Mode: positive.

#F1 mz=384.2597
{87.0444, 0.048}(C4H7O2+)  {89.0599, 0.095}(C4H9O2+)  {99.0443, 0.033}  {101.0600, 0.147}(C5H9O2+)  {103.0392, 0.138}(C4H7O3+)  {103.0755, 0.024}  {115.0756, 0.027}  {117.0549, 1.000}(C5H9O3+)  {117.0912, 0.184}(C6H13O2+)  {131.0706, 0.439}(C6H11O3+)  {133.0862, 0.063}(C6H13O3+)  {145.0862, 0.022}  {155.1068, 0.057}(C9H15O2+)  {175.0972, 0.063}(C8H15O4+)  {175.1334, 0.061}(C9H19O3+)  {303.1593, 0.022}  {331.1542, 0.020}  {349.1650, 0.027}  {349.2266, 0.020}  {367.2325, 0.040}
Best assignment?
Likely formula C17H34O8 ([M+NH4]+, ion C17H38NO8+). Likely class: Carboxylic acids and derivatives. Estimated probability 0.97. tR 352 s.

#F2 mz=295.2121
{83.0858, 0.038}  {87.0443, 0.021}  {89.0600, 1.000}(C4H9O2+)  {101.0963, 0.148}(C6H13O+)  {133.0862, 0.288}(C6H13O3+)  {145.1226, 0.112}(C8H17O2+)  {177.1126, 0.046}(C8H17O4+)  {239.1493, 0.030}  {295.2122, 0.044}(precursor)
Identity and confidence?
The ion is C14H31O6+. Likely class: Organooxygen compounds. Estimated probability 1.00. tR 352 s.

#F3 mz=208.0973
{80.0498, 0.228}(C5H6N+)  {83.0494, 0.123}(C5H7O+)  {84.9599, 0.072}  {94.0653, 0.068}(C6H8N+)  {101.0599, 0.614}(C5H9O2+)  {106.0654, 0.042}(C7H8N+)  {108.0445, 1.000}(C6H6NO+)  {120.0810, 0.456}(C8H10N+)  {122.0602, 0.352}(C7H8NO+)  {134.0965, 0.067}(C9H12N+)  {143.9970, 0.030}  {148.0757, 0.201}(C9H10NO+)  {150.0915, 0.235}(C9H12NO+)  {162.0552, 0.023}  {162.0914, 0.223}(C10H12NO+)  {178.0865, 0.020}  {180.1021, 0.560}(C10H14NO2+)  {190.0601, 0.026}  {190.0858, 0.062}(C11H12NO2+)  {208.0969, 0.265}(precursor)
What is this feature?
The ion is C11H14NO3+. Estimated probability 0.99. tR 353 s.
Candidates, with the chance of each: 5-[2-formyl-5-(hydroxymethyl)pyrrol-1-yl]pentanoic acid, O=Cc1ccc(CO)n1CCCCC(=O)O as [M+H-H2O]+ (in silico) (6%); CC(C)C1C(=O)OCc2ccc(C=O)n21 as [M+H]+ (6%); CC(CC(=O)O)Cn1c(C=O)ccc1CO as [M+H-H2O]+ (in silico) (3%); none of these (85%)

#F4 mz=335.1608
{126.0915, 0.029}  {212.1073, 0.029}  {214.1239, 0.028}  {229.0973, 0.021}  {229.1349, 0.101}  {243.1138, 0.139}(C14H15N2O2+)  {257.1290, 1.000}(C15H17N2O2+)  {259.1447, 0.049}(C15H19N2O2+)  {275.1370, 0.024}  {285.1239, 0.798}(C16H17N2O3+)  {303.1345, 0.552}(C16H19N2O4+)
Best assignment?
Likely formula C17H22N2O5 ([M+H]+, ion C17H23N2O5+). Estimated probability 0.93. tR 354 s.

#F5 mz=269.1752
{81.0702, 0.484}(C6H9+)  {93.0701, 0.359}(C7H9+)  {101.0599, 0.335}(C5H9O2+)  {107.0857, 0.543}(C8H11+)  {109.0650, 0.392}(C7H9O+)  {119.0858, 0.520}(C9H11+)  {127.0756, 0.490}(C7H11O2+)  {145.1014, 0.559}(C11H13+)  {147.0807, 0.440}(C10H11O+)  {159.1171, 1.000}(C12H15+)  {163.1120, 0.418}(C11H15O+)  {173.1327, 0.443}(C13H17+)  {177.0913, 0.347}  {191.0706, 0.342}  {191.1070, 0.601}(C12H15O2+)  {201.1277, 0.515}(C14H17O+)  {205.1228, 0.544}(C13H17O2+)  {209.1172, 0.372}(C12H17O3+)  {219.1382, 0.539}(C14H19O2+)  {233.1182, 0.389}  {233.1540, 0.761}(C15H21O2+)  {251.1292, 0.521}
Annotation?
The ion is C15H25O4+. Estimated probability 1.00. tR 355 s.

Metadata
Source given for the study: environmental samples
Instrument: Q Exactive
Study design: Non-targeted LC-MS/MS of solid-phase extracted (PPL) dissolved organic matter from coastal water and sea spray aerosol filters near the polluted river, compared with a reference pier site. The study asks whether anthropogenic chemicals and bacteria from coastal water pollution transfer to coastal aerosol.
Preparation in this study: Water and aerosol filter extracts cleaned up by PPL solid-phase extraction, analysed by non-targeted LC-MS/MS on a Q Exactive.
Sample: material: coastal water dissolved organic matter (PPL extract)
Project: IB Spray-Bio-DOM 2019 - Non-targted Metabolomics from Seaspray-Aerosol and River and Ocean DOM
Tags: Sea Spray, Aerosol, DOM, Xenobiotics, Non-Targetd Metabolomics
